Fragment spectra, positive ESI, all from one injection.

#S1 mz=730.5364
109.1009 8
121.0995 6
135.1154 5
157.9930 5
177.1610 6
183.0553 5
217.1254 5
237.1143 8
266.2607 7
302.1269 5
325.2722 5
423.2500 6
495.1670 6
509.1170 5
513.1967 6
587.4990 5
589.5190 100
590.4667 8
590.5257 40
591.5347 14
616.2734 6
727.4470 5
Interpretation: phosphatidylethanolamine; PE 35:2; C40H76NO8P; [M+H]+. Elutes at 10.6 min.

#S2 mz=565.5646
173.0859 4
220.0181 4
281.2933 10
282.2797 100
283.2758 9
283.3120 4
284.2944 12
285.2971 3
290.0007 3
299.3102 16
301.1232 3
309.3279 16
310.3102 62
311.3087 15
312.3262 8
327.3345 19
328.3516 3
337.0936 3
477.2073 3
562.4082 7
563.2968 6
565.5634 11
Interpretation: Ion C36H73N2O2+, likely [M+H]+ of C36H72N2O2; structure open. Elutes at 11.9 min.
Possible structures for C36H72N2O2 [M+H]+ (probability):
- N-[2-(hexadecanoylamino)ethyl]octadecanamide, CCCCCCCCCCCCCCCCCC(=O)NCCNC(=O)CCCCCCCCCCCCCCC, p=0.55
- something else, p=0.45

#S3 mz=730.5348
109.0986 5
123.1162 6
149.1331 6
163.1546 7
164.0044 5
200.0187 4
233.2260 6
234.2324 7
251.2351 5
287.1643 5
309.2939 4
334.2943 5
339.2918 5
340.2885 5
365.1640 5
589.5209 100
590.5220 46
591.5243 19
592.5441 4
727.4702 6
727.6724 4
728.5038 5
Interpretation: Lipid: PE 35:2 (C40H76NO8P, [M+H]+). Elutes at 12.3 min.

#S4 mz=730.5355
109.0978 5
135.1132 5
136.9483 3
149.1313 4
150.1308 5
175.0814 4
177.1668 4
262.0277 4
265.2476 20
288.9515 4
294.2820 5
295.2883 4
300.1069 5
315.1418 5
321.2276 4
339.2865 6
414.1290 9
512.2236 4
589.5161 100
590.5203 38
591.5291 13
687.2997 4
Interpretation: PE 35:2, C40H76NO8P, [M+H]+; phosphatidylethanolamine by its class-specific fragments. Elutes at 10.8 min.

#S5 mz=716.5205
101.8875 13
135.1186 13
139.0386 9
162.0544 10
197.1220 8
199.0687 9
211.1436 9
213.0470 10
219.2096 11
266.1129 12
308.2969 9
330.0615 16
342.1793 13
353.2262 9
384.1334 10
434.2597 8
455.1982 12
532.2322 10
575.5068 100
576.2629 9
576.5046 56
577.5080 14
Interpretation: PE 34:2, C39H74NO8P, [M+H]+; phosphatidylethanolamine by its class-specific fragments. Elutes at 10.2 min.

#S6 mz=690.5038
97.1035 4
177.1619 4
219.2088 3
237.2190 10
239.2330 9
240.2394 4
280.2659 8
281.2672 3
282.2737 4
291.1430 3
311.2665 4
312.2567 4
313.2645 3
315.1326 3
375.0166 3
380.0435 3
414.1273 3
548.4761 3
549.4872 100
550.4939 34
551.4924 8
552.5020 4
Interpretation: Level 3: PE 32:1 | C37H72NO8P | [M+H]+. Elutes at 10.8 min.

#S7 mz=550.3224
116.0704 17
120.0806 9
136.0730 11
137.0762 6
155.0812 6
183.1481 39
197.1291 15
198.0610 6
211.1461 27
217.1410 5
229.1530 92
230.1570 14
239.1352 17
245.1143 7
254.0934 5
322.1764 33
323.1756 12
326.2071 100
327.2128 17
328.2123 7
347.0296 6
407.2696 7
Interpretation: Ion C27H44N5O7+, likely [M+H]+ of C27H43N5O7; structure open. Elutes at 9.6 min.

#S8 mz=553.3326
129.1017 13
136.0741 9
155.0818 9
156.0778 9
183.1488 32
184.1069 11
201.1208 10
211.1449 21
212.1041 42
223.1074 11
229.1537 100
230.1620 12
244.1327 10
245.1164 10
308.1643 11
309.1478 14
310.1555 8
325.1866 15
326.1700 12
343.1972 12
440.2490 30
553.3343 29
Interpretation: Ion C26H45N6O7+, likely [M+H]+ of C26H44N6O7; structure open. Elutes at 8.7 min.

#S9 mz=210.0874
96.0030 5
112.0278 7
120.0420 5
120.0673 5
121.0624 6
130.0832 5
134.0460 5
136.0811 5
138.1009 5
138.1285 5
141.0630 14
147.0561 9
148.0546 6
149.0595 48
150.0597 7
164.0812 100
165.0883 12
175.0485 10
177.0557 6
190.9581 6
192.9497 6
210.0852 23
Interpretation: Ion C9H12N3O3+, likely [M+H]+ of C9H11N3O3; structure open. Elutes at 2.5 min.

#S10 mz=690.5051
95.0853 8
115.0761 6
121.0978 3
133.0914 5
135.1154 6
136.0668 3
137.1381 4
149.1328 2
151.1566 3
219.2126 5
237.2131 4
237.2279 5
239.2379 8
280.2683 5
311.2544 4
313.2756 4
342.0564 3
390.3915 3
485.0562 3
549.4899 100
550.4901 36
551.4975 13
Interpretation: PE 32:1, C37H72NO8P, [M+H]+; phosphatidylethanolamine by its class-specific fragments. Sum composition; the individual chains are not resolved. Elutes at 11.9 min.

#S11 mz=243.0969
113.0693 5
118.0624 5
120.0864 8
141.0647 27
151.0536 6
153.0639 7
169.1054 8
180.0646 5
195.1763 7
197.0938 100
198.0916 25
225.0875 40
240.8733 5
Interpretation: Ion C10H15N2O5+, likely [M+H]+ of C10H14N2O5; structure open. Elutes at 6.5 min.
Possible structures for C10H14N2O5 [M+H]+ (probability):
- O=C(O)CCC1NC(=O)C2CC(O)CN2C1=O (in silico), p=0.13
- O=C(O)C(O)CC1NC(=O)C2CCCN2C1=O (in silico), p=0.03
- something else, p=0.84

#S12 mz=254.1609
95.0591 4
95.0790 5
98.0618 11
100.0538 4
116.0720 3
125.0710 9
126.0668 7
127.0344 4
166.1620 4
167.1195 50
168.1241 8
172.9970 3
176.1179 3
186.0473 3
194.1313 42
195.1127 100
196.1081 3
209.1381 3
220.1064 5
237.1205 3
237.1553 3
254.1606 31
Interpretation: Ion C11H20N5O2+, likely [M+H]+ of C11H19N5O2; structure open. Elutes at 4.8 min.
Possible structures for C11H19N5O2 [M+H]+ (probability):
- Verpacamide A, NC(N)=NCCCC1NC(=O)C2CCCN2C1=O, p=0.34
- something else, p=0.66

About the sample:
Organism listed for the study: Colostethus panamansis
Acquired on: maXis
Setting: dorsal skin
Extract: ethyl acetate
Medium: R2A broth
Data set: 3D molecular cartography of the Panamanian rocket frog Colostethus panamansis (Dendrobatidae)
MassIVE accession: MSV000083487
